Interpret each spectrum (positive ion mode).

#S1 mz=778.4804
(87.0439,0.06) "C4H7O2+"; (89.0591,0.09) "C4H9O2+"; (133.0848,0.06); (215.1271,0.61) "C11H19O4+"; (216.1319,0.10); (259.1527,0.08) "C13H23O5+"; (303.1800,0.09) "C15H27O6+"; (761.4448,0.08); (762.4545,0.04); (778.4806,1.00) "C35H72NO17+ (precursor)"
ID: Likely formula C35H68O17 ([M+NH4]+, ion C35H72NO17+). (p = 0.94). RT 240 s.
Candidates for C35H68O17 [M+NH4]+, with the chance of each: O=C(O)CCCCCCCC(=O)OCCOCCOCCOCCOCCOCCOCCOCCOCCOCCOCCOCCOCCO (in silico), p=0.20 | something else, p=0.80

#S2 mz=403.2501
(257.1546,0.27) "C17H21O2+"; (321.2204,0.31) "C23H29O+"; (331.2039,0.24) "C24H27O+"; (339.2325,0.41) "C23H31O2+"; (340.2430,0.19); (349.2150,0.58) "C24H29O2+"; (367.2256,1.00) "C24H31O3+"; (368.2285,0.28); (385.2358,1.00) "C24H33O4+"; (386.2433,0.30) "C24H34O4+•"
ID: C24H34O5, [M+H]+: Dehydrocholic acid or an isomer (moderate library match). CC(CCC(=O)O)C1CCC2C3C(=O)CC4CC(=O)CCC4(C)C3CC(=O)C12C. Class: Lipids and lipid-like molecules > Steroids and steroid derivatives. RT 251 s.

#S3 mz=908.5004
(135.1166,0.08) "C10H15+"; (297.1319,0.30) "C15H21O6+"; (673.3779,0.13) "C34H57O13+"; (691.3798,0.21) "C33H57NO14+•"; (692.3900,0.16); (709.4064,0.17); (727.4064,0.14); (728.4118,0.11) "C44H58NO8+"; (745.4172,0.09); (908.5000,1.00) "C47H74NO16+ (precursor)"
ID: The ion is C47H74NO16+. (p = 1.00). RT 253 s.
Candidates, with the chance of each: Nystatin, CC1C=CC=CCCC=CC=CC=CC=CC(OC2OC(C)C(O)C(N)C2O)CC2OC(O)(CC(O)C(O)CCC(O)CC(O)CC(O)CC(=O)OC(C)C(C)C1O)CC(O)C2C(=O)O as [M+H-H2O]+, p=0.30 | CC1C=CC=CC=CC=CC=CC=CC=CC(OC2OC(C)C(O)C(N)C2O)CC2OC(O)(CC(O)CCC(O)CCC(O)CC(O)CC(=O)OC(C)C(C)C1O)CC(O)C2C(=O)O as [M+H]+, p=0.08 | CC1C=CC=CC=CC=CC=CC=CC=CC(OC2OC(C)C(O)C(N)C2O)CC2OC(O)(CC(O)CC(O)C(O)CCCCC(O)CC(=O)OC(C)C(C)C1O)CC(O)C2C(=O)O as [M+H]+, p=0.05 | CC1C=CC=CC=CC=CC=CC=CC=CC(OC2OC(C)C(O)C(N)C2O)CC2OC(O)(CC(O)CC(O)C(O)CCC(O)CCCC(=O)OC(C)C(C)C1O)CC(O)C2C(=O)O as [M+H]+, p=0.05 | CC1C=CC=CC=CC=CC=CC=CC=CC(OC2CC(N)C(O)C(C)O2)CC2OC(O)(CC(O)CC(O)C(O)CCC(O)CC(O)CC(=O)OC(C)C(C)C1O)CC(O)C2C(=O)O as [M+H]+, p=0.05 | something else, p=0.47

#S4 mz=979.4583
(203.1865,0.12); (419.3279,0.12) "C30H43O+"; (437.3344,0.16); (455.3524,0.55); (456.3513,0.18); (473.3620,1.00) "C30H49O4+"; (474.3655,0.39); (767.4720,0.12); (899.5106,0.31); (900.5110,0.21)
ID: Likely formula C46H74O20S ([M+H]+, ion C46H75O20S+). Likely class: Prenol lipids. (p = 0.95). RT 253 s.
Candidates for C46H74O20S [M+H]+, with the chance of each: Bacopaside I, CC(C)=CC1COC23CC4(CO2)C(CCC2C5(C)CCC(OC6OCC(O)C(OC7OC(COS(=O)(=O)O)C(O)C(O)C7O)C6OC6OC(CO)C(O)C6O)C(C)(C)C5CCC24C)C3C1(C)O, p=0.21 | CC(C)=CC1COC23CC4(CO2)C(CCC2C5(C)CCC(OC6OCC(O)C(OC7OC(COS(=O)(=O)O)C(O)C(O)C7O)C6OC6OCC(O)C(O)C6O)C(C)(C)C5CCC24C)C3C1(C)O, p=0.04 | something else, p=0.75

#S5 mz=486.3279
(89.0602,0.11) "C4H9O2+"; (133.0847,0.09); (135.1145,0.04); (143.1061,1.00) "C8H15O2+"; (144.1111,0.04); (177.1117,0.05); (269.1789,0.04); (469.3014,0.19) "C22H45O10+"; (470.2955,0.04) "C21H44NO10+"; (486.3222,0.31) "C22H48NO10+ (precursor)"
ID: Likely formula C22H44O10 ([M+NH4]+, ion C22H48NO10+). (p = 0.94). RT 254 s.
Candidates for C22H44O10 [M+NH4]+, with the chance of each: CCCCCC(=O)OCCOCCOCCOCCOCCOCCOCCOCCO, p=0.45 | something else, p=0.55

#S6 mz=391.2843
(133.1009,0.11); (309.2554,0.18) "C23H33+"; (327.2672,0.38) "C23H35O+"; (337.2513,0.18) "C24H33O+"; (355.2622,0.74) "C24H35O2+"; (356.2672,0.14); (373.2737,1.00) "C24H37O3+"; (374.2788,0.18); (389.2401,0.19); (391.2843,0.34) "C24H39O4+ (precursor)"
ID: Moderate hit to 12-Ketolithocholic acid, CC(CCC(=O)O)C1CCC2C3CCC4CC(O)CCC4(C)C3CC(=O)C12C; C24H38O4 as [M+H]+. The formula is firmer than the structure. Belongs to Lipids and lipid-like molecules / Steroids and steroid derivatives. RT 292 s.

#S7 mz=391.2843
(145.1006,0.22) "C11H13+"; (199.1483,0.11) "C15H19+"; (309.2575,0.76) "C23H33+"; (310.2596,0.19); (337.2529,0.26) "C24H33O+"; (355.2626,0.85) "C24H35O2+"; (356.2667,0.22); (373.2734,1.00) "C24H37O3+"; (374.2772,0.25); (391.2845,0.23) "C24H39O4+ (precursor)"
ID: Tentative: 12-Ketolithocholic acid (C24H38O4, [M+H]+), CC(CCC(=O)O)C1CCC2C3CCC4CC(O)CCC4(C)C3CC(=O)C12C, or a close isomer. (Lipids and lipid-like molecules / Steroids and steroid derivatives). RT 302 s.

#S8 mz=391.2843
(145.1013,0.17) "C11H13+"; (199.1490,0.11); (309.2570,0.71) "C23H33+"; (310.2594,0.15); (337.2530,0.19) "C24H33O+"; (355.2629,0.84) "C24H35O2+"; (356.2662,0.21); (373.2736,1.00) "C24H37O3+"; (374.2772,0.20); (391.2829,0.22) "C24H39O4+ (precursor)"
ID: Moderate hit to 12-Ketolithocholic acid, CC(CCC(=O)O)C1CCC2C3CCC4CC(O)CCC4(C)C3CC(=O)C12C; C24H38O4 as [M+H]+. The formula is firmer than the structure. (Lipids and lipid-like molecules > Steroids and steroid derivatives). RT 303 s.

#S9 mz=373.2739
(145.1013,0.61) "C11H13+"; (149.1306,0.25); (157.1011,0.21) "C12H13+"; (213.1638,0.33) "C16H21+"; (227.1418,0.19) "C16H19O+"; (309.2580,0.86) "C23H33+"; (310.2660,0.29) "C23H34+•"; (337.2503,0.30) "C24H33O+"; (355.2638,1.00) "C24H35O2+"; (373.2704,0.65) "C24H37O3+ (precursor)"
ID: The ion is C24H37O3+. Likely class: Steroids and steroid derivatives. (p = 1.00). RT 303 s.

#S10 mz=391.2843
(145.1008,0.21) "C11H13+"; (215.1794,0.09) "C16H23+"; (309.2573,0.63) "C23H33+"; (310.2634,0.11); (337.2500,0.21) "C24H33O+"; (355.2629,0.88) "C24H35O2+"; (356.2663,0.22); (373.2742,1.00) "C24H37O3+"; (374.2776,0.23); (391.2859,0.20) "C24H39O4+ (precursor)"
ID: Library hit: 12-Ketolithocholic acid; C24H38O4; [M+H]+; CC(CCC(=O)O)C1CCC2C3CCC4CC(O)CCC4(C)C3CC(=O)C12C. (Steroids and steroid derivatives). RT 303 s.

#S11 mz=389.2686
(145.1013,0.12) "C11H13+"; (147.1170,0.16) "C11H15+"; (309.2593,0.21); (325.2520,0.48) "C23H33O+"; (353.2478,0.18) "C24H33O2+"; (355.2606,0.24); (371.2583,1.00) "C24H35O3+"; (372.2596,0.22); (373.2735,0.31); (389.2666,0.09) "C24H37O4+ (precursor)"
ID: The ion is C24H37O4+. Likely class: Steroids and steroid derivatives. Possibly formed in the source. (p = 1.00). RT 304 s.

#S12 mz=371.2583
(145.1013,0.23) "C11H13+"; (147.1171,0.26) "C11H15+"; (199.1497,0.15); (213.1647,0.15); (307.2412,0.19) "C23H31+"; (325.2515,0.67) "C23H33O+"; (326.2578,0.16); (353.2460,0.31) "C24H33O2+"; (355.2625,0.12); (371.2561,1.00) "C24H35O3+ (precursor)"
ID: The ion is C24H35O3+. Likely class: Steroids and steroid derivatives. Possibly formed in the source. (p = 1.00). RT 304 s.

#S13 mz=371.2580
(145.1008,0.26) "C11H13+"; (147.1165,0.54) "C11H15+"; (199.1475,0.16) "C15H19+"; (211.1470,0.12) "C16H19+"; (307.2411,0.16) "C23H31+"; (325.2526,0.97) "C23H33O+"; (326.2553,0.19); (335.2374,0.14) "C24H31O+"; (353.2476,0.28) "C24H33O2+"; (371.2578,1.00) "C24H35O3+ (precursor)"
ID: The ion is C24H35O3+. Likely class: Steroids and steroid derivatives. Possibly formed in the source. (p = 1.00). RT 305 s.

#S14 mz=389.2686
(145.1010,0.08) "C11H13+"; (147.1168,0.16) "C11H15+"; (307.2421,0.07) "C23H31+"; (325.2526,0.46) "C23H33O+"; (326.2554,0.09); (335.2372,0.07) "C24H31O+"; (353.2474,0.20) "C24H33O2+"; (371.2581,1.00) "C24H35O3+"; (372.2616,0.23); (389.2688,0.08) "C24H37O4+ (precursor)"
ID: The ion is C24H37O4+. Likely class: Steroids and steroid derivatives. (p = 1.00). RT 306 s.

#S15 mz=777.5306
(147.1169,0.08) "C11H15+"; (307.2420,0.06) "C23H31+"; (325.2526,0.45) "C23H33O+"; (326.2561,0.10); (335.2366,0.07) "C24H31O+"; (353.2475,0.18) "C24H33O2+"; (371.2582,1.00) "C24H35O3+"; (372.2616,0.26); (389.2686,0.80) "C24H37O4+"; (390.2722,0.23)
ID: The ion is C48H73O8+. Likely class: Steroids and steroid derivatives. (p = 1.00). RT 306 s.

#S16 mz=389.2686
(145.1010,0.08) "C11H13+"; (147.1166,0.15) "C11H15+"; (307.2425,0.06) "C23H31+"; (325.2527,0.44) "C23H33O+"; (326.2557,0.09); (335.2365,0.07) "C24H31O+"; (353.2477,0.19) "C24H33O2+"; (371.2582,1.00) "C24H35O3+"; (372.2614,0.23); (389.2684,0.08) "C24H37O4+ (precursor)"
ID: The ion is C24H37O4+. Likely class: Steroids and steroid derivatives. (p = 1.00). RT 307 s.

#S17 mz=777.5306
(147.1170,0.08) "C11H15+"; (307.2424,0.06) "C23H31+"; (325.2528,0.43) "C23H33O+"; (326.2560,0.10); (335.2372,0.06) "C24H31O+"; (353.2474,0.17) "C24H33O2+"; (371.2582,1.00) "C24H35O3+"; (372.2617,0.24); (389.2690,0.79) "C24H37O4+"; (390.2720,0.21)
ID: The ion is C48H73O8+. Likely class: Steroids and steroid derivatives. (p = 1.00). RT 307 s.

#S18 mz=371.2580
(145.1008,0.25) "C11H13+"; (147.1167,0.47) "C11H15+"; (199.1480,0.17) "C15H19+"; (213.1630,0.10) "C16H21+"; (307.2412,0.15) "C23H31+"; (325.2525,0.95) "C23H33O+"; (326.2562,0.19); (335.2383,0.14) "C24H31O+"; (353.2474,0.36) "C24H33O2+"; (371.2582,1.00) "C24H35O3+ (precursor)"
ID: The ion is C24H35O3+. Likely class: Steroids and steroid derivatives. Possibly formed in the source. (p = 1.00). RT 307 s.

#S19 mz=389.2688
(145.1008,0.07) "C11H13+"; (147.1167,0.15) "C11H15+"; (307.2420,0.06) "C23H31+"; (325.2525,0.41) "C23H33O+"; (326.2560,0.09); (335.2367,0.06) "C24H31O+"; (353.2475,0.19) "C24H33O2+"; (371.2583,1.00) "C24H35O3+"; (372.2618,0.21); (389.2690,0.08) "C24H37O4+ (precursor)"
ID: The ion is C24H37O4+. Likely class: Steroids and steroid derivatives. (p = 1.00). RT 308 s.

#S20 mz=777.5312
(147.1167,0.08) "C11H15+"; (307.2420,0.06) "C23H31+"; (325.2530,0.43) "C23H33O+"; (326.2556,0.11); (335.2368,0.06) "C24H31O+"; (353.2473,0.18) "C24H33O2+"; (371.2583,1.00) "C24H35O3+"; (372.2616,0.26); (389.2690,0.82) "C24H37O4+"; (390.2720,0.22)
ID: The ion is C48H73O8+. Likely class: Steroids and steroid derivatives. (p = 1.00). RT 308 s.

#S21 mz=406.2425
(121.1029,0.12); (149.1316,1.00) "C11H17+"; (150.1355,0.13); (189.1625,0.16) "C14H21+"; (267.1916,0.15); (325.2520,0.21); (327.2152,0.14) "C18H31O5+"; (329.1967,0.62) "C17H29O6+"; (371.2604,0.33); (389.2638,0.14)
ID: Likely formula C19H32O8 ([M+NH4]+, ion C19H36NO8+). Likely class: Carboxylic acids and derivatives. (p = 0.96). RT 312 s.

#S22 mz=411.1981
(107.0856,0.03) "C8H11+"; (121.1014,0.03) "C9H13+"; (149.1318,0.19) "C11H17+"; (291.1562,0.04) "C15H24NaO4+"; (349.1956,0.02); (350.2000,0.02); (351.1794,0.19) "C19H27O6+"; (352.1788,0.02); (409.2173,0.14); (411.1989,1.00) "C19H32NaO8+ (precursor)"
ID: Likely formula C19H32O8 ([M+Na]+, ion C19H32NaO8+). Likely class: Carboxylic acids and derivatives. (p = 0.97). RT 313 s.

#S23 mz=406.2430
(93.0690,0.06) "C7H9+"; (107.0860,0.14) "C8H11+"; (147.1150,0.06); (149.1324,1.00) "C11H17+"; (150.1346,0.11); (209.1535,0.07) "C13H21O2+"; (269.1740,0.05) "C15H25O4+"; (327.2125,0.05); (329.1958,0.49) "C17H29O6+"; (330.2001,0.06)
ID: Likely formula C19H32O8 ([M+NH4]+, ion C19H36NO8+). Likely class: Carboxylic acids and derivatives. (p = 0.96). RT 313 s.

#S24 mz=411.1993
(93.0698,0.02) "C7H9+"; (121.1014,0.02) "C9H13+"; (149.1321,0.12) "C11H17+"; (150.1352,0.02); (291.1580,0.02) "C17H23O4+"; (349.1972,0.02) "C18H30NaO5+"; (351.1799,0.13) "C19H27O6+"; (352.1805,0.02); (409.2184,0.13); (411.1992,1.00) "C19H32NaO8+ (precursor)"
ID: Likely formula C19H32O8 ([M+Na]+, ion C19H32NaO8+). Likely class: Carboxylic acids and derivatives. (p = 0.98). RT 314 s.

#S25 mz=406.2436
(93.0689,0.07) "C7H9+"; (107.0843,0.14); (149.1319,1.00) "C11H17+"; (150.1349,0.10); (207.1760,0.04); (269.1764,0.17) "C18H23NO+•"; (270.1825,0.05); (327.2160,0.05) "C18H31O5+"; (329.1961,0.55) "C17H29O6+"; (330.1982,0.07)
ID: Likely formula C19H32O8 ([M+NH4]+, ion C19H36NO8+). Likely class: Carboxylic acids and derivatives. (p = 0.98). RT 315 s.

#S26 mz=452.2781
(171.1384,0.80) "C10H19O2+"; (216.0621,0.18) "C5H15NO6P+"; (311.2572,1.00) "C19H35O3+"; (312.2578,0.17); (387.1537,0.26); (405.1715,0.23); (423.1684,0.15); (434.2694,0.23); (450.2526,0.17); (452.2781,0.36) "C21H43NO7P+ (precursor)"
ID: Fragments are those of a lysophosphatidylethanolamine. Mass fits LPE 16:1, C21H42NO7P, as [M+H]+. RT 325 s.

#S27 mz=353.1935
(95.0837,0.05); (109.1001,0.04) "C8H13+"; (143.0913,0.02); (151.1442,0.04); (291.1754,0.03); (293.1715,0.14) "C15H26NaO4+"; (294.1821,0.02) "C17H26O4+•"; (331.1922,0.02); (351.2140,0.08); (353.1933,1.00) "C17H30NaO6+ (precursor)"
ID: The ion is C17H30NaO6+. (p = 0.91). RT 332 s.

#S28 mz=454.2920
(155.0683,0.06); (177.1129,0.06); (199.1123,0.03); (199.1693,1.00) "C12H23O2+"; (200.1723,0.26); (201.1745,0.03); (313.2752,0.90); (314.2773,0.21); (437.3104,0.19); (438.3094,0.04)
ID: lysophosphatidylethanolamine; LPE 16:0; C21H44NO7P; [M+H]+. RT 339 s.

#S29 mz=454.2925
(79.0549,0.03); (85.1006,0.03); (199.1702,0.28); (200.1723,0.05); (216.0598,0.03); (239.2379,0.03); (313.2747,1.00) "C19H37O3+"; (314.2787,0.19); (437.3131,0.05); (451.2180,0.03)
ID: Fragments are those of a lysophosphatidylethanolamine. Mass fits LPE 16:0, C21H44NO7P, as [M+H]+. RT 340 s.

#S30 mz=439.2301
(107.0852,0.03) "C8H11+"; (177.1639,0.04) "C13H21+"; (199.1683,0.03) "C12H23O2+"; (259.1694,0.02); (319.1855,0.07) "C17H28NaO4+"; (320.1980,0.02) "C19H28O4+•"; (377.2295,0.03) "C20H34NaO5+"; (379.2063,0.14) "C19H32NaO6+"; (437.2513,0.10); (439.2303,1.00) "C21H36NaO8+ (precursor)"
ID: Likely formula C21H36O8 ([M+Na]+, ion C21H36NaO8+). Likely class: Carboxylic acids and derivatives. (p = 0.96). RT 342 s.

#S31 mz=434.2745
(95.0864,0.17); (107.0850,0.16) "C8H11+"; (121.1014,0.43) "C9H13+"; (135.1153,0.33); (177.1626,1.00) "C13H21+"; (237.1840,0.28) "C15H25O2+"; (297.2071,0.42) "C17H29O4+"; (355.2515,0.18); (357.2275,0.88) "C19H33O6+"; (358.2371,0.12)
ID: Likely formula C21H36O8 ([M+NH4]+, ion C21H40NO8+). Likely class: Carboxylic acids and derivatives. (p = 0.98). RT 342 s.
Candidates for C21H36O8 [M+NH4]+, with the chance of each: [7-acetyloxy-4,4-bis(3-acetyloxypropyl)heptyl] acetate, CC(=O)OCCCC(CCCOC(C)=O)(CCCOC(C)=O)CCCOC(C)=O, p=0.07 | [(2S,3S,4R)-2,3,4-triacetyloxytridecyl] acetate, CCCCCCCCCC(OC(C)=O)C(OC(C)=O)C(COC(C)=O)OC(C)=O, p=0.05 | something else, p=0.88

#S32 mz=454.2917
(149.1325,0.06) "C11H17+"; (155.0684,0.10); (199.1680,0.13) "C12H23O2+"; (201.1628,0.07) "C15H21+"; (257.2441,0.11); (277.2218,0.07); (282.2781,0.11) "C18H36NO+"; (313.2740,1.00) "C19H37O3+"; (314.2752,0.12); (451.2300,0.11)
ID: Fragments are those of a lysophosphatidylethanolamine. Mass fits LPE 16:0, C21H44NO7P, as [M+H]+. Branching and the place of the chain on the backbone are not determined. RT 342 s.

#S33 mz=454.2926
(109.1000,0.04); (198.0527,0.04) "C5H13NO5P+"; (282.2791,0.05) "C18H36NO+"; (283.2818,0.05); (313.2740,1.00) "C19H37O3+"; (314.2770,0.17); (393.2422,0.10); (436.2819,0.18) "C21H43NO6P+"; (437.2859,0.04); (454.2933,0.43)
ID: Level 3: LPE 16:0 | C21H44NO7P | [M+H]+. RT 345 s.

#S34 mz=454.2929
(216.0613,0.06); (239.2364,0.03); (282.2786,0.12) "C18H36NO+"; (313.2735,1.00) "C19H37O3+"; (314.2770,0.19); (393.2422,0.10); (436.2816,0.21) "C21H43NO6P+"; (437.2783,0.04); (452.2332,0.03); (454.2917,0.58) "C21H45NO7P+ (precursor)"
ID: [M+H]+ of LPE 16:0, C21H44NO7P (rule-based lipid annotation). RT 346 s.

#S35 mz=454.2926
(216.0646,0.05); (282.2783,0.11) "C18H36NO+"; (283.2828,0.03); (313.2739,1.00) "C19H37O3+"; (314.2770,0.19); (393.2411,0.08) "C19H38O6P+"; (436.2834,0.24) "C21H43NO6P+"; (437.2868,0.04); (452.2369,0.02); (454.2923,0.58)
ID: Fragments are those of a lysophosphatidylethanolamine. Mass fits LPE 16:0, C21H44NO7P, as [M+H]+. RT 347 s.

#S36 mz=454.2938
(155.0104,0.03); (216.0604,0.06); (282.2794,0.08) "C18H36NO+"; (313.2740,1.00) "C19H37O3+"; (314.2764,0.24); (393.2398,0.09) "C19H38O6P+"; (436.2822,0.20) "C21H43NO6P+"; (437.2867,0.05); (452.2348,0.03); (454.2931,0.55) "C21H45NO7P+ (precursor)"
ID: lysophosphatidylethanolamine; LPE 16:0; C21H44NO7P; [M+H]+. The spectrum gives chain length, not branching or attachment site. RT 348 s.

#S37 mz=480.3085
(89.0595,0.03); (177.1111,0.05); (308.2977,0.11); (339.2881,1.00) "C21H39O3+"; (340.2946,0.16); (419.2561,0.10) "C21H40O6P+"; (462.3002,0.18); (463.3054,0.05); (467.3577,0.07); (480.3088,0.48) "C23H47NO7P+ (precursor)"
ID: Level 3: LPE 18:1 | C23H46NO7P | [M+H]+. RT 354 s.

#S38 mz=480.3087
(308.2943,0.09) "C20H38NO+"; (309.2975,0.06); (339.2890,1.00) "C21H39O3+"; (340.2926,0.26); (419.2572,0.10) "C21H40O6P+"; (420.2621,0.03); (462.2985,0.29) "C23H45NO6P+"; (463.2995,0.08); (467.3533,0.05); (480.3112,0.69) "C23H47NO7P+ (precursor)"
ID: [M+H]+ of LPE 18:1, C23H46NO7P (rule-based lipid annotation). RT 355 s.

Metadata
Source: Homo sapiens
MS platform: maXis impact HD
Study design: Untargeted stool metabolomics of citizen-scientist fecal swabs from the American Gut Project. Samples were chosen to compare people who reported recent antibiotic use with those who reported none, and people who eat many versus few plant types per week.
Extract: 90% ethanol-water
Material: stool (fecal swab)
Method: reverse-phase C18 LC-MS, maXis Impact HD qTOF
Dataset: American Gut Phase 1 - Metabolomics
MassIVE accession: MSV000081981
